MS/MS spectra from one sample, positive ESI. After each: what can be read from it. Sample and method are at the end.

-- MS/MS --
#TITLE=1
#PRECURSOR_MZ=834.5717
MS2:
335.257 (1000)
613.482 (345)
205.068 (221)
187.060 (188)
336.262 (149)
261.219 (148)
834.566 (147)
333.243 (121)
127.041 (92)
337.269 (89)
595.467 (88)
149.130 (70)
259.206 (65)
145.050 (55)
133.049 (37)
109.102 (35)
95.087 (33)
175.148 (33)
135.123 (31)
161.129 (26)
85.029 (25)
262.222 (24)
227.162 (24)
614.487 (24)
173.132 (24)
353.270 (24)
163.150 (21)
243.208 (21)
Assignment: No confident match or formula. Eluted at 16.4 min.

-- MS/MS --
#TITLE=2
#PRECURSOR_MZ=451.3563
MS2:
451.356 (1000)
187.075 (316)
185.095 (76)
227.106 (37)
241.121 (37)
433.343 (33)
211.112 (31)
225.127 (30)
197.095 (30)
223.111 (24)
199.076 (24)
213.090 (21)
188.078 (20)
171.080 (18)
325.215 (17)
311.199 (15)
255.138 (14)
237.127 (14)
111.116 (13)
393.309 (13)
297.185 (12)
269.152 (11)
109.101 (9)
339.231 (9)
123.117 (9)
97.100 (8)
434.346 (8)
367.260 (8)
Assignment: Unassigned. Eluted at 16.5 min.

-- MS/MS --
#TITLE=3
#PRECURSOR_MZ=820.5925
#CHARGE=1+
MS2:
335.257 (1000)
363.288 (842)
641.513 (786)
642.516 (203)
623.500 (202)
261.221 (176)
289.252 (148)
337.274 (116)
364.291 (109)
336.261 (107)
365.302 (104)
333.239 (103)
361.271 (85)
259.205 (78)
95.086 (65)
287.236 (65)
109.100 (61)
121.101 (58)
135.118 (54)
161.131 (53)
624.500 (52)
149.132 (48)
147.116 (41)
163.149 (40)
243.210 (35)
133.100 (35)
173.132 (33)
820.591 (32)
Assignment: Fragments: 623.500 C41H67O4+, 365.302 C23H41O3+, 335.257 C21H35O3+, 333.239 C21H33O3+. Level 4: C47H82NO10+. Eluted at 16.6 min.

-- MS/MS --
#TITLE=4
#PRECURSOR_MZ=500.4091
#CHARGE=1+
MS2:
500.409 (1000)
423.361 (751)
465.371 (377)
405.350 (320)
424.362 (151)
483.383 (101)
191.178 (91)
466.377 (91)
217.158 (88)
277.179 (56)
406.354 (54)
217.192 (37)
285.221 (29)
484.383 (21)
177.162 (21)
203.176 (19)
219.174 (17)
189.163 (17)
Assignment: Ion C32H54NO3+, likely [M+NH4]+ of C32H50O3; structure open. Confidence 0.98. Eluted at 16.6 min.

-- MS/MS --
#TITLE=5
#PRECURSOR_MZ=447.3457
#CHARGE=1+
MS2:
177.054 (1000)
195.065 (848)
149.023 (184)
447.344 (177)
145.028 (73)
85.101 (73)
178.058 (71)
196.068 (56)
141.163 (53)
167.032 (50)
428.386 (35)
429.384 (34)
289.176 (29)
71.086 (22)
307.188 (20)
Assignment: Best ion formula, uncertain: C28H47O4+. Confidence 0.84. Eluted at 16.7 min.

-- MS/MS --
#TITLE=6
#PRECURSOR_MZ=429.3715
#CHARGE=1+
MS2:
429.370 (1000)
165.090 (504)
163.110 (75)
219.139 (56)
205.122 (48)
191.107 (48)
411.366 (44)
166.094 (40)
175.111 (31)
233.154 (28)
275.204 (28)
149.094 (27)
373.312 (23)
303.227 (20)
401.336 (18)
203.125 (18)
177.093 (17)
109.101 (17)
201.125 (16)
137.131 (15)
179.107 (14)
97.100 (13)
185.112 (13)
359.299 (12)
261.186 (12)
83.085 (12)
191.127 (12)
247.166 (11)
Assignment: Composition C29H49O2+; not identified further. Confidence 0.96. Eluted at 16.7 min.

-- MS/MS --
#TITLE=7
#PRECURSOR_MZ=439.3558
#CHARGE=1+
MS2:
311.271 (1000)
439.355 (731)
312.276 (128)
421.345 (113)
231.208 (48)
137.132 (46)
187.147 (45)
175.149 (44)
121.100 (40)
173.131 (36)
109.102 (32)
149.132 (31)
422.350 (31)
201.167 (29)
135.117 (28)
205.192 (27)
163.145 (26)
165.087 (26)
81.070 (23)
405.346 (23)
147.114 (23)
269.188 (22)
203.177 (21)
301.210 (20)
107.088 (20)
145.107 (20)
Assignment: Composition C30H47O2+; not identified further. Class: Prenol lipids. Confidence 0.98. Eluted at 16.7 min.

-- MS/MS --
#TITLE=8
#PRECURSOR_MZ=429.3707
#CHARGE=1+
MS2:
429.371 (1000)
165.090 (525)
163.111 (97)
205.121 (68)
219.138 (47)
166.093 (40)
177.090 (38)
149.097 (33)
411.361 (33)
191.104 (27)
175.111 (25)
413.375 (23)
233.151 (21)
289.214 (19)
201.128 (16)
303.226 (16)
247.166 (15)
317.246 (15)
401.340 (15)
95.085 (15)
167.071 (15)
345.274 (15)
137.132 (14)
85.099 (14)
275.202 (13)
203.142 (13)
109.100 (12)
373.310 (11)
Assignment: Composition C29H49O2+; not identified further. Confidence 0.98. Eluted at 16.8 min.

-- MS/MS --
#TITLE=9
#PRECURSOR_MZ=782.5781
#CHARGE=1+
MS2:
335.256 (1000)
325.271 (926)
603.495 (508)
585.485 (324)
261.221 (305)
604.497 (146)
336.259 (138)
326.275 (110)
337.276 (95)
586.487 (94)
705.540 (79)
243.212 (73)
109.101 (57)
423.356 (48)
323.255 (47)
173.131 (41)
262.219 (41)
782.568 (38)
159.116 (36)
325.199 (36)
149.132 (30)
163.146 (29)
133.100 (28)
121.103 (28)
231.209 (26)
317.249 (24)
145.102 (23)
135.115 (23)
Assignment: Fragments are those of a monogalactosyldiacylglycerol. Mass fits MGDG 17:1_18:3, C44H76O10, as [M+NH4]+. Eluted at 16.9 min.

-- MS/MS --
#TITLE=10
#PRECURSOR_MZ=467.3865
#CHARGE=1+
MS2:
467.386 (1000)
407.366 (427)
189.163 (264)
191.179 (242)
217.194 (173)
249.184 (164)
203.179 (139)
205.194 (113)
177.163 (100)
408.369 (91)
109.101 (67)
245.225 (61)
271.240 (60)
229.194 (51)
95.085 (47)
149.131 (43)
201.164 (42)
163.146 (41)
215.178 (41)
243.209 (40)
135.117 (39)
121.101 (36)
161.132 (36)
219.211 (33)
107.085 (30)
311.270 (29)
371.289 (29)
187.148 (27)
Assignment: Composition C32H51O2+; not identified further. Class: Prenol lipids. Confidence 1.00. Eluted at 16.9 min.

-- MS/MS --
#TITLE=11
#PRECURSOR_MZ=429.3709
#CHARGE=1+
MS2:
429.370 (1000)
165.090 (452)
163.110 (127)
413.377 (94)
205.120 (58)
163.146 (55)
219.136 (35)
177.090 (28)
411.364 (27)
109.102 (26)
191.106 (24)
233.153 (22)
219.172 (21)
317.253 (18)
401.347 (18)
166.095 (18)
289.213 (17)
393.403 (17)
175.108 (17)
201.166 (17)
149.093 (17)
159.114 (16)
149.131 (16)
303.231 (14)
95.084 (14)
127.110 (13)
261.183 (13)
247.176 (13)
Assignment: Assigned ions: 205.120 C13H17O2+, 165.090 C10H13O2+, 163.146 C12H19+, 163.110 C11H15O+. Composition C29H49O2+; not identified further. Class: Prenol lipids. Confidence 0.98. Eluted at 17.0 min.

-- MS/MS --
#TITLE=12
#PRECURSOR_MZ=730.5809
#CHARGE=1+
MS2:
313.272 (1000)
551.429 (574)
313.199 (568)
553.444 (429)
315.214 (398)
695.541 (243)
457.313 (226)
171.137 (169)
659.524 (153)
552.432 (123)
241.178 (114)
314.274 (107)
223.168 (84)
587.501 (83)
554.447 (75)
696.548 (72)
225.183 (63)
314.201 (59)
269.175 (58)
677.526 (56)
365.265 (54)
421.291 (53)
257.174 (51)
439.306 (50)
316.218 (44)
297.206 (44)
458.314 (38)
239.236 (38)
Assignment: Ion C41H80NO9+, likely [M+NH4]+ of C41H76O9; structure open. Confidence 0.95. Eluted at 17.0 min.

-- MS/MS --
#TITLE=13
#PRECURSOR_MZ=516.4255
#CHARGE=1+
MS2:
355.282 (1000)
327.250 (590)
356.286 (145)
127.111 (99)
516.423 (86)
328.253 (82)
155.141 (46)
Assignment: Assigned ions: 355.282 C21H39O4+, 327.250 C19H35O4+, 155.141 C10H19O+, 127.111 C8H15O+. Ion C29H58NO6+, likely [M+NH4]+ of C29H54O6; structure open. Confidence 0.99. Eluted at 17.2 min.

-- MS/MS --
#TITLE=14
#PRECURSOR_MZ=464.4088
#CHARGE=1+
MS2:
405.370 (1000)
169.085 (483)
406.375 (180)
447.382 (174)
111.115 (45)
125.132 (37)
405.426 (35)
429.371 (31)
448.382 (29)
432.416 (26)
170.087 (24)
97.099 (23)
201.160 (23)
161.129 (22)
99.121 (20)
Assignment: Peaks explained: 447.382 C29H51O3+, 405.370 C27H49O2+, 169.085 C9H13O3+, 111.115 C8H15+. Ion C29H54NO3+, likely [M+NH4]+ of C29H50O3; structure open. Confidence 0.90. Eluted at 17.2 min.

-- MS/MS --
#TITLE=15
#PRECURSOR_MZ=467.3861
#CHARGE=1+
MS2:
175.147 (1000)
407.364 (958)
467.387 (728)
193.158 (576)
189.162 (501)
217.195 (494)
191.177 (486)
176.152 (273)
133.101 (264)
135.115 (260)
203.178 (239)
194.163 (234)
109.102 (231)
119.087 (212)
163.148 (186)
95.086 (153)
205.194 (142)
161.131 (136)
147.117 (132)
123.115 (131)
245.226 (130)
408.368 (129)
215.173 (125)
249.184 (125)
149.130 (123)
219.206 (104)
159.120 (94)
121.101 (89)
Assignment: Main product ions: 407.364 C30H47+, 193.158 C13H21O+, 189.162 C14H21+, 175.147 C13H19+. Composition C32H51O2+; not identified further. Confidence 1.00. Eluted at 17.2 min.

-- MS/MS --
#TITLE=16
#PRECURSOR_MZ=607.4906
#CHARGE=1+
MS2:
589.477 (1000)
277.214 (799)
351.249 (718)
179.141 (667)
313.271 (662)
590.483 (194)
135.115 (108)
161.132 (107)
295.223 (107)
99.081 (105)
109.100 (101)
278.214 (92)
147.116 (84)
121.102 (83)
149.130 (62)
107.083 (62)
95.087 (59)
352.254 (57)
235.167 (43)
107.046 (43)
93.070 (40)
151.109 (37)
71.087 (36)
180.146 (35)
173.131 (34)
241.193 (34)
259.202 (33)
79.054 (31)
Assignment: Best ion formula, uncertain: C37H67O6+. Eluted at 17.3 min.

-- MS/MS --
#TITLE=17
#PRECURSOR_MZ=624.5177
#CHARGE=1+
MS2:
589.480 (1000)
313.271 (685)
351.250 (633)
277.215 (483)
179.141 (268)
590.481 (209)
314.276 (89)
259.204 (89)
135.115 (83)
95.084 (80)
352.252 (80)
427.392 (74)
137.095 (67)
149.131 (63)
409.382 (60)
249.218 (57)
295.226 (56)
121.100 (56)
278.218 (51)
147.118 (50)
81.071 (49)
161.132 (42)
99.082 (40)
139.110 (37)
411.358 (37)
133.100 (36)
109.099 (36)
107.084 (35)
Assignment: Ion C37H70NO6+, likely [M+NH4]+ of C37H66O6; structure open. Confidence 0.99. Eluted at 17.3 min.

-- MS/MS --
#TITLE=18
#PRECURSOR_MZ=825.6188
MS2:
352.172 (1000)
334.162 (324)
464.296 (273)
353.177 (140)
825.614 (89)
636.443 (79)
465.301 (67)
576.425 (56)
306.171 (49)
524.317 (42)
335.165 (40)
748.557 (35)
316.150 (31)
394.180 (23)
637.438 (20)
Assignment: Not annotated. Eluted at 17.4 min.

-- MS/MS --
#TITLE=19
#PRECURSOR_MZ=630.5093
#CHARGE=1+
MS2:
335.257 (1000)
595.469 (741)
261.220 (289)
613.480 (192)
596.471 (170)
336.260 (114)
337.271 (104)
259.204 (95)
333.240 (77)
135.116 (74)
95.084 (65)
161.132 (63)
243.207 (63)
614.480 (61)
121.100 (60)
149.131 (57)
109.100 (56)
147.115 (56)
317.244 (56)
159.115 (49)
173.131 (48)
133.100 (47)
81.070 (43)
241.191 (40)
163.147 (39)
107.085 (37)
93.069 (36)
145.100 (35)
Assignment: Lipid: DG 18:3_18:3 (C39H64O5, [M+NH4]+). Double-bond positions are not determined. Eluted at 17.5 min.

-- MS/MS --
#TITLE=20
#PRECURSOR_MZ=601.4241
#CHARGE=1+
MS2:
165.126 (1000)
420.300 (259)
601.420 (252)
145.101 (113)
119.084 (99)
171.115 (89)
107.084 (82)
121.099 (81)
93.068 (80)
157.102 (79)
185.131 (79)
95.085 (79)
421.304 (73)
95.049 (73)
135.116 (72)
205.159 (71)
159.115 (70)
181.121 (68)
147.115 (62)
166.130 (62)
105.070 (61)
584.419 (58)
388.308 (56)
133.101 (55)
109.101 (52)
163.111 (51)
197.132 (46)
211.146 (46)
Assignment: Fragment formulas: 171.115 C13H15+, 165.126 C11H17O+, 119.084 C9H11+, 107.084 C8H11+. Composition C40H57O4+; not identified further. Confidence 1.00. Eluted at 17.5 min.

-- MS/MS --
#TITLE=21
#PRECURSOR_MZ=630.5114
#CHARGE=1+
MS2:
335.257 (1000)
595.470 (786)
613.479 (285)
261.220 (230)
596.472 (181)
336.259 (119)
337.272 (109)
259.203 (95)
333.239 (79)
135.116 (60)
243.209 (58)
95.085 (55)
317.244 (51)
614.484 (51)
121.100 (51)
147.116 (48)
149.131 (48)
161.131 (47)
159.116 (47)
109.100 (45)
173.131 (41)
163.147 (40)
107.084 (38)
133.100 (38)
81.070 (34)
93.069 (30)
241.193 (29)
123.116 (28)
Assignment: Assigned ions: 595.470 C39H63O4+, 335.257 C21H35O3+. C39H64O5, [M+NH4]+: DG 18:3_18:3 or an isomer (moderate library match). Eluted at 17.5 min.

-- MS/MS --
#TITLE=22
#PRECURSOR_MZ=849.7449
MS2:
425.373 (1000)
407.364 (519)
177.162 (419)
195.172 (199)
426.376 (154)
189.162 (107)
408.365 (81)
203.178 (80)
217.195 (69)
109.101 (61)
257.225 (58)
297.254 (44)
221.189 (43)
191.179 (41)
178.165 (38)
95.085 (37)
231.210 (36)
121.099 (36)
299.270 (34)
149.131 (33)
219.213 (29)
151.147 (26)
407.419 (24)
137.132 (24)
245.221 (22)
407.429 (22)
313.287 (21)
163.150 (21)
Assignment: Unknown. Eluted at 17.6 min.

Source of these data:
Species: Euphorbia lagascae
Instrument: maXis
Extract: ethyl acetate then acetonitrile
Setting: botanical garden greenhouse
Method: LC-MS/MS reverse phase C18, ESI positive, qTOF maXis II
Material: whole plant, pooled specimens
Dataset: Metabolomic profiles of 43 Euphorbia species
MassIVE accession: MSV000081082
